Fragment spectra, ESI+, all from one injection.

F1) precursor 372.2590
(73.0284,26);
(87.0441,37);
(89.0596,1000) <C4H9O2+>;
(90.0630,41);
(107.0705,35);
(133.0859,747) <C6H13O3+>;
(134.0888,43);
(177.1120,223) <C8H17O4+ (loss of C8H21NO4)>;
(221.1380,41);
(239.1490,34);
(257.0105,25);
(283.1753,36);
(327.2011,653) <C14H31O8+ (loss of C2H7N)>;
(328.2038,46);
(331.0469,24);
(372.2588,148) <precursor>
Result: Ion C16H38NO8+, likely [M+NH4]+ of C16H34O8; structure open. It comes off at 114 s.
Structure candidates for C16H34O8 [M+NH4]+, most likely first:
  CCOCCOCCOCCOCCOCCOCCOCCO, p=20%
  none of these, p=80%

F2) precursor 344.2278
(87.0442,67) <C4H7O2+>;
(89.0597,1000) <C4H9O2+ (piece *CCOCCO)>;
(90.0628,23);
(105.0335,80) <C7H5O+>;
(107.0701,26);
(123.0438,26);
(133.0859,662) <C6H13O3+ (piece *CCOCCOCCO)>;
(134.0891,26);
(163.0754,140) <C10H11O2+ (loss of C4H23NO6)>;
(164.0789,42);
(175.0962,26);
(177.1121,190) <C8H17O4+ (piece *CCOCCOCCOCCO)>;
(193.0494,44);
(221.1384,27);
(239.1487,30);
(283.1749,39);
(327.2012,525) <C14H31O8+ (loss of NH3)>;
(328.2047,48)
Result: C14H30O8, seen as [M+NH4]+; assigned to heptaethylene glycol, OCCOCCOCCOCCOCCOCCOCCO. It comes off at 116 s.
Structure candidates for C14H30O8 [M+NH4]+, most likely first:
  heptaethylene glycol, OCCOCCOCCOCCOCCOCCOCCO, p=95%
  none of these, p=5%

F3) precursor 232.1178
(55.0545,88) <C4H7+ (loss of C6H11NO5)>;
(72.0808,115);
(76.0393,114) <C2H6NO2+ (loss of C8H12O3)>;
(83.0855,336) <C6H11+ (loss of C4H7NO5)>;
(95.0855,87) <C7H11+ (loss of C3H7NO5)>;
(111.0804,270) <C7H11O+ (loss of C3H7NO4)>;
(139.0751,112) <C8H11O2+ (loss of C2H7NO3)>;
(140.1070,198) <C8H14NO+ (loss of C2H4O4)>;
(154.1228,104);
(157.0859,232) <C8H13O3+ (loss of C2H5NO2)>;
(168.1018,739) <C9H14NO2+ (loss of CH2O2 + H2O)>;
(170.1176,82);
(172.1331,448);
(175.0965,1000) <C8H15O4+ (loss of C2H3NO)>;
(186.1125,736) <C9H16NO3+ (loss of CH2O2)>;
(186.1479,86);
(195.1132,297);
(196.0972,83) <C10H14NO3+ (loss of 2 H2O)>;
(209.0763,324);
(213.1243,197);
(214.1074,763) <C10H16NO4+ (loss of H2O)>;
(214.1437,82)
Result: C10H17NO5, [M+H]+: Suberyl glycine or an isomer (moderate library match). O=C(O)CCCCCCC(=O)NCC(=O)O. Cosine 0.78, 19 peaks. It comes off at 116 s.

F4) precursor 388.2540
(87.0441,72) <C4H7O2+>;
(89.0597,1000) <C4H9O2+ (piece *CCOCCO)>;
(90.0632,27);
(107.0703,32);
(131.0704,25);
(133.0859,710) <C6H13O3+ (piece *CCOCCOCCO)>;
(134.0891,27);
(163.0753,22);
(177.1121,235) <C8H17O4+ (piece *CCOCCOCCOCCO)>;
(221.1376,32);
(239.1497,21);
(283.1748,41) <C12H27O7+ (piece *OCCOCCOCCOCCOCCOCCO)>;
(327.2016,43) <C14H31O8+ (piece *OCCOCCOCCOCCOCCOCCOCCO)>;
(371.2272,433) <C16H35O9+ (loss of NH3)>;
(372.2301,42)
Result: C16H34O9, seen as [M+NH4]+; assigned to Octaethylene glycol, OCCOCCOCCOCCOCCOCCOCCOCCO. It comes off at 117 s.
Structure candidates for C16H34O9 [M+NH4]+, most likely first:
  Octaethylene glycol, OCCOCCOCCOCCOCCOCCOCCOCCO, p=91%
  none of these, p=9%

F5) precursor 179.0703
(55.0182,239) <C3H3O+ (loss of C7H8O2)>;
(56.9651,448);
(58.0654,200);
(73.0284,276) <C3H5O2+ (loss of C7H6O)>;
(84.0149,120);
(91.0543,172) <C7H7+ (loss of C3H4O3)>;
(97.9914,193);
(105.0700,158) <C8H9+ (loss of C2H2O3)>;
(116.0019,243);
(119.0492,686) <C8H7O+ (loss of C2H4O2)>;
(119.0853,135);
(133.0648,181) <C9H9O+ (loss of CH2O2)>;
(133.1011,186);
(137.0599,96) <C8H9O2+ (loss of C2H2O)>;
(137.0960,102);
(147.0440,1000) <C9H7O2+ (loss of CH4O)>;
(149.0121,95);
(151.0755,133) <C9H11O2+ (loss of CO)>;
(155.9747,234);
(161.0596,440) <C10H9O2+ (loss of H2O)>;
(161.0961,122);
(179.0691,676) <precursor>
Result: Ion C10H11O3+, likely [M+H]+ of C10H10O3; structure open. It comes off at 117 s.
Structure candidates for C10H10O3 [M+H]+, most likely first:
  Coniferyl aldehyde, COc1cc(C=CC=O)ccc1O, p=16%
  3-(3-hydroxy-4-methoxyphenyl)prop-2-enal, COc1ccc(C=CC=O)cc1O, p=5%
  Methyl 4-hydroxycinnamate, COC(=O)C=Cc1ccc(O)cc1, p=5%
  none of these, p=74%

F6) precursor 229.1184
(61.0399,739);
(81.0698,106) <C6H9+ (loss of C4H8N2O4)>;
(95.0491,327) <C6H7O+ (loss of C4H10N2O3)>;
(95.0855,195) <C7H11+ (loss of C3H6N2O4)>;
(99.0441,431) <C5H7O2+ (loss of C5H10N2O2)>;
(105.0699,696) <C8H9+ (loss of C2H8N2O4)>;
(109.0647,188) <C7H9O+ (loss of C3H8N2O3)>;
(109.1012,113) <C8H13+ (loss of C2H4N2O4)>;
(122.0964,116) <C8H12N+ (loss of C2H5NO4)>;
(123.0803,218) <C8H11O+ (loss of C2H6N2O3)>;
(125.0598,141) <C7H9O2+ (loss of C3H8N2O2)>;
(150.0913,430) <C9H12NO+ (loss of CH5NO3)>;
(151.0753,736) <C9H11O2+ (loss of CH6N2O2)>;
(152.0696,103) <C8H10NO2+ (loss of C2H7NO2)>;
(153.0910,195) <C9H13O2+ (loss of CH4N2O2)>;
(165.0910,139);
(166.0858,124) <C9H12NO2+ (loss of CH5NO2)>;
(168.1017,1000) <C9H14NO2+ (loss of CH3NO2)>;
(169.0857,282) <C9H13O3+ (loss of CH4N2O)>;
(169.1219,150);
(194.0811,135) <C10H12NO3+ (loss of H2O + NH3)>;
(211.1091,381)
Result: Ion C10H17N2O4+, likely [M+H]+ of C10H16N2O4; structure open. It comes off at 119 s.

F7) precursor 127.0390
(53.0389,19) <C4H5+ (loss of C2H2O3)>;
(55.0181,15) <C3H3O+ (loss of C3H4O2)>;
(55.0546,16) <C4H7+ (loss of C2O3)>;
(57.0338,17) <C3H5O+ (loss of C3H2O2)>;
(69.0336,14) <C4H5O+ (loss of C2H2O2)>;
(71.0493,40) <C4H7O+ (loss of C2O2)>;
(79.0543,19);
(80.0494,16);
(81.0335,65) <C5H5O+ (loss of CH2O2)>;
(81.0699,138);
(82.0651,67);
(83.0491,51) <C5H7O+ (loss of CO2)>;
(85.0284,41) <C4H5O2+ (loss of C2H2O)>;
(85.0648,33);
(99.0441,32) <C5H7O2+ (loss of CO)>;
(99.0805,24);
(100.0756,39);
(109.0284,198) <C6H5O2+ (loss of H2O)>;
(109.0648,59);
(109.1012,17);
(110.0600,14);
(127.0390,1000) <precursor>
Result: Ion formula C6H7O3+; adduct and structure open. It comes off at 120 s.

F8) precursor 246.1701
(85.0284,372) <C4H5O2+ (loss of C8H19NO2)>;
(86.0964,1000);
(95.0492,708) <C6H7O+ (loss of C6H17NO3)>;
(95.0856,293) <C7H11+ (loss of C5H13NO4)>;
(99.0440,679) <C5H7O2+ (loss of C7H17NO2)>;
(109.0647,271) <C7H9O+ (loss of C5H15NO3)>;
(123.0803,421) <C8H11O+ (loss of C4H13NO3)>;
(124.0869,589);
(132.0293,490);
(135.0801,285) <C9H11O+ (loss of C3H13NO3)>;
(140.1070,647);
(153.0910,699) <C9H13O2+ (loss of C3H11NO2)>;
(158.1178,278) <C8H16NO2+ (loss of C4H8O2)>;
(169.1225,281) <C10H17O2+ (loss of C2H7NO2)>;
(176.9719,222);
(183.1011,245) <C10H15O3+ (loss of C2H9NO)>;
(193.1218,227) <C12H17O2+ (loss of 2 H2O + NH3)>;
(201.1244,235);
(204.9278,511);
(211.1326,551) <C12H19O3+ (loss of H2O + NH3)>;
(223.0553,280);
(246.1671,359) <precursor>
Result: Ion formula C12H24NO4+; adduct and structure open. It comes off at 121 s.

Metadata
Source given for the study: built environment
MS platform: Q Exactive
Surface location: stair_handrail
Method: C18 positive ESI Q Exactive Plus
Setting: office building
Material: metal surface swab
Extract: 50% ethanol
Title: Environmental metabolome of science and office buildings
